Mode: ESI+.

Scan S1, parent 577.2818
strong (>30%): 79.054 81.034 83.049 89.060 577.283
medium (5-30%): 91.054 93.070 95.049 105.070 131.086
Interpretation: Likely formula C25H46O13 ([M+Na]+, ion C25H46NaO13+). Another ion of the same compound would help confirm this. (p = 0.91). It comes off at 4.1 min.
Peak formulas, by exact mass: m/z 79.054 C6H7+; m/z 81.034 C5H5O+; m/z 83.049 C5H7O+; m/z 89.060 C4H9O2+; m/z 91.054 C7H7+; m/z 93.070 C7H9+; m/z 95.049 C6H7O+; m/z 105.070 C8H9+; m/z 131.086 C10H11+; m/z 577.283 C25H46NaO13+ (precursor)

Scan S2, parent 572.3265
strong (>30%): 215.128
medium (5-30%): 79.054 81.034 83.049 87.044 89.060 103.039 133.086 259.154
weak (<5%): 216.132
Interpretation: Likely formula C25H46O13 ([M+NH4]+, ion C25H50NO13+). Class: Carboxylic acids and derivatives. (p = 0.94). It comes off at 4.1 min.
Possible structures for C25H46O13 [M+NH4]+ (probability): 0.09 O=C(O)CCCCCCCC(=O)OCCOCCOCCOCCOCCOCCOCCOCC(=O)O (in silico); 0.03 O=COCOCCOCCOCCOCCOCCOCCOCCOC(=O)CCCCCCCC(=O)O (in silico); 0.88 none of these
Peak formulas, by exact mass: m/z 79.054 C6H7+; m/z 81.034 C5H5O+; m/z 83.049 C5H7O+; m/z 87.044 C4H7O2+; m/z 89.060 C4H9O2+; m/z 103.039 C4H7O3+; m/z 215.128 C11H19O4+; m/z 259.154 C13H23O5+

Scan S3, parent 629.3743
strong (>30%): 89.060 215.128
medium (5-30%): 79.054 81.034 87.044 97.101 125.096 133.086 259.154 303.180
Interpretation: Ion formula C29H57O14+; adduct and structure open. (p = 0.95). It comes off at 4.1 min.
Peak formulas, by exact mass: m/z 79.054 C6H7+; m/z 81.034 C5H5O+; m/z 87.044 C4H7O2+; m/z 89.060 C4H9O2+; m/z 97.101 C7H13+; m/z 125.096 C8H13O+; m/z 215.128 C11H19O4+; m/z 259.154 C13H23O5+; m/z 303.180 C15H27O6+

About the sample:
Species: Homo sapiens
Instrument: Q Exactive
Sample metadata: extract: 50% ethanol; swab type: S1; method: C18 RP-UHPLC Q Exactive positive; material: feces
Study: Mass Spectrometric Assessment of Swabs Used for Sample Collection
Tags: Swab, metabolomics, GNPS, feces
MassIVE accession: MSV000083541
